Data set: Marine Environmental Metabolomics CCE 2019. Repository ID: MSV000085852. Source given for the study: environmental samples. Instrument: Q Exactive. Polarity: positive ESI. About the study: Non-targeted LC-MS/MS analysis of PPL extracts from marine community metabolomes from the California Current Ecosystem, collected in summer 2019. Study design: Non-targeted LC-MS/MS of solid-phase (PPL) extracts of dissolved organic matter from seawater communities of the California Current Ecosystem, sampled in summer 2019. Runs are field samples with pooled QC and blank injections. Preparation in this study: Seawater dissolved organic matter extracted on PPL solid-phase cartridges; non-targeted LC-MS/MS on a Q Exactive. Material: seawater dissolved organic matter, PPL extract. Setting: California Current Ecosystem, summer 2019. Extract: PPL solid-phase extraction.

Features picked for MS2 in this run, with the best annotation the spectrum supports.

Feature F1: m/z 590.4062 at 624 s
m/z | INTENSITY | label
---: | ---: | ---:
79.055 | 16 | C6H7+
81.070 | 53 | C6H9+
84.045 | 52 | C4H6NO+
85.029 | 17 | C4H5O2+
91.055 | 13 | C7H7+
93.070 | 32 | C7H9+
95.086 | 58 | C7H11+
97.065 | 15 | C6H9O+
102.055 | 28 | C4H8NO2+
104.108 | 53 | C5H14NO+
105.070 | 24 | C8H9+
107.086 | 69 | C8H11+
109.065 | 16 | C7H9O+
109.101 | 36 | C8H13+
119.086 | 16 | C9H11+
121.065 | 25 | C8H9O+
121.101 | 33 | C9H13+
125.060 | 13 | C7H9O2+
133.101 | 23 | C10H13+
135.081 | 18 | C9H11O+
135.117 | 13 | C10H15+
145.101 | 13 | C11H13+
147.117 | 19 | C11H15+
149.133 | 30 | C11H17+
163.149 | 39 | C12H19+
173.133 | 65 | C13H17+
187.149 | 18 | C14H19+
191.143 | 13 | C13H19O+
203.179 | 20 | C15H23+
209.154 | 17 | C13H21O2+
215.143 | 28 | C15H19O+
233.154 | 30 | C15H21O2+
239.201 | 18 | C15H27O2+
251.164 | 100 | C15H23O3+
352.213 | 19 | C19H30NO5+
558.400 | 74 | 
What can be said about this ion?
Composition C34H56NO7+; not identified further.

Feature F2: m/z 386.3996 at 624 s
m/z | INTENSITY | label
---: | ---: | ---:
81.071 | 17 | C6H9+
83.086 | 9 | C6H11+
95.086 | 22 | C7H11+
97.102 | 7 | C7H13+
105.070 | 5 | 
107.086 | 5 | C8H11+
109.102 | 11 | C8H13+
123.117 | 5 | C9H15+
324.363 | 5 | C22H46N+ (loss of C2H6O2)
338.378 | 21 | C23H48N+ (loss of CH4O2)
350.378 | 11 | C24H48N+ (loss of 2 H2O)
368.389 | 100 | C24H50NO+ (loss of H2O)
386.399 | 29 | precursor
Which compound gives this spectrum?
Likely formula C24H51NO2 ([M+H]+, ion C24H52NO2+).

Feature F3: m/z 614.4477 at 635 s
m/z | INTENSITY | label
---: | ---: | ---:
79.055 | 6 | C6H7+
81.071 | 9 | C6H9+
83.050 | 7 | C5H7O+
89.060 | 8 | C4H9O2+
93.071 | 5 | C7H9+
95.050 | 7 | C6H7O+
95.086 | 13 | C7H11+
97.065 | 7 | C6H9O+
104.107 | 54 | 
105.070 | 8 | C8H9+
107.049 | 5 | C7H7O+
107.086 | 9 | C8H11+
109.102 | 10 | C8H13+
119.086 | 10 | C9H11+
121.065 | 6 | C8H9O+
121.102 | 12 | C9H13+
123.081 | 6 | C8H11O+
131.086 | 5 | C10H11+
132.102 | 17 | 
133.086 | 7 | C6H13O3+
133.102 | 10 | C10H13+
135.080 | 6 | C9H11O+
145.101 | 8 | C11H13+
147.080 | 6 | C10H11O+
147.117 | 8 | C11H15+
149.097 | 8 | C10H13O+
151.112 | 8 | C10H15O+
157.101 | 8 | C12H13+
159.116 | 7 | 
161.133 | 5 | C12H17+
163.112 | 8 | C11H15O+
171.118 | 5 | C13H15+
173.132 | 6 | C13H17+
184.074 | 8 | 
187.112 | 5 | C13H15O+
227.201 | 100 | C14H27O2+
What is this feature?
Composition C30H64NO11+; not identified further.

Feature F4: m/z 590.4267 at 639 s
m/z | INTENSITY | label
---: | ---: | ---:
81.071 | 13 | C6H9+
84.045 | 17 | 
85.102 | 21 | C6H13+
87.045 | 18 | C4H7O2+
89.060 | 100 | 
93.070 | 12 | C7H9+
95.086 | 16 | C7H11+
102.055 | 9 | 
105.070 | 7 | C8H9+
107.086 | 18 | C8H11+
109.102 | 8 | C8H13+
119.086 | 7 | C9H11+
121.065 | 34 | C8H9O+
121.101 | 13 | C9H13+
133.086 | 72 | 
135.081 | 10 | C9H11O+
147.080 | 15 | C10H11O+
149.096 | 12 | C10H13O+
149.133 | 12 | C11H17+
163.112 | 7 | C11H15O+
163.148 | 10 | C12H19+
165.091 | 19 | C10H13O2+
173.133 | 18 | C13H17+
177.113 | 14 | 
203.179 | 7 | C15H23+
209.117 | 7 | C12H17O3+
215.143 | 12 | C15H19O+
233.154 | 9 | C15H21O2+
239.201 | 7 | C15H27O2+
247.206 | 29 | C17H27O+
251.164 | 31 | C15H23O3+
291.232 | 42 | C19H31O2+
335.259 | 7 | 
352.211 | 10 | 
447.259 | 7 | 
573.401 | 11 | C31H57O9+ (loss of NH3)
What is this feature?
Composition C31H60NO9+; not identified further.

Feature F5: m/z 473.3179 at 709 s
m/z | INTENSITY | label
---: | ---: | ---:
95.086 | 7 | C7H11+
249.067 | 38 | 
305.131 | 49 | C17H22O3P+
333.742 | 4 | 
361.193 | 100 | C21H30O3P+
417.256 | 32 | C25H38O3P+ (loss of C4H8)
Which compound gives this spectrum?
Likely formula C29H45O3P ([M+H]+, ion C29H46O3P+). Likely class: Benzene and substituted derivatives.
Chance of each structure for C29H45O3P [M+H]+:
  CC(C)(C)c1ccc(OP(C)(=O)Oc2ccc(C(C)(C)C)cc2C(C)(C)C)c(C(C)(C)C)c1, p=25%
  bis(2,4-ditert-butylphenyl) methyl phosphite, COP(Oc1ccc(C(C)(C)C)cc1C(C)(C)C)Oc1ccc(C(C)(C)C)cc1C(C)(C)C, p=14%
  Cc1cc(C(C)(C)C)c(OP(O)Oc2ccc(C(C)(C)C)cc2C(C)(C)C)c(C(C)(C)C)c1, p=11%
  none of these, p=50%

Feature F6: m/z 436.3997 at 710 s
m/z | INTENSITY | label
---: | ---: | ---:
85.102 | 14 | C6H13+
89.060 | 100 | 
97.102 | 5 | C7H13+
107.071 | 4 | C4H11O3+
133.086 | 44 | 
151.097 | 5 | C6H15O4+
177.112 | 10 | 
195.123 | 31 | C8H19O5+
356.285 | 72 | 
395.185 | 5 | 
419.373 | 32 | 
What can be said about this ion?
Likely formula C24H50O5 ([M+NH4]+, ion C24H54NO5+). Likely class: Organooxygen compounds.
Chance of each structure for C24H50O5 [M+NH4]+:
  2-[2-[2-(2-hexadecoxyethoxy)ethoxy]ethoxy]ethanol, CCCCCCCCCCCCCCCCOCCOCCOCCOCCO, p=45%
  none of these, p=55%

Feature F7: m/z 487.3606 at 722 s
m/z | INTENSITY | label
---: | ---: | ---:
79.055 | 1 | C6H7+
81.071 | 10 | C6H9+
83.086 | 7 | C6H11+
93.071 | 1 | C7H9+
95.086 | 12 | C7H11+
97.102 | 10 | C7H13+
109.102 | 12 | C8H13+
111.118 | 5 | C8H15+
121.102 | 3 | C9H13+
123.117 | 4 | C9H15+
129.165 | 1 | C9H21+
135.117 | 2 | C10H15+
137.133 | 2 | C10H17+
149.132 | 2 | 
273.718 | 1 | 
290.718 | 1 | 
415.431 | 4 | 
433.441 | 8 | 
465.564 | 1 | 
487.361 | 100 | precursor
Identity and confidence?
Likely formula C25H52O7 ([M+Na]+, ion C25H52NaO7+). Likely class: Organooxygen compounds. This ion alone may not settle the call.

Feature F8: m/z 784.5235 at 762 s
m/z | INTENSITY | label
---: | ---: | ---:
81.071 | 15 | C6H9+
83.086 | 17 | C6H11+
85.102 | 15 | C6H13+
95.086 | 30 | C7H11+
97.102 | 7 | C7H13+
109.029 | 6 | C6H5O2+
109.102 | 17 | C8H13+
111.118 | 5 | C8H15+
123.117 | 7 | C9H15+
191.001 | 7 | C6H7O5S+
211.206 | 12 | C14H27O+
229.215 | 4 | 
239.238 | 9 | C16H31O+
285.242 | 92 | C17H33O3+
313.274 | 100 | C19H37O3+
511.256 | 5 | 
523.473 | 64 | C33H63O4+
539.289 | 8 | C25H47O10S+
What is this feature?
Level 3: SQDG 14:0_16:0 | C39H74O12S | [M+NH4]+. Branching and the place of the chain on the backbone are not determined.
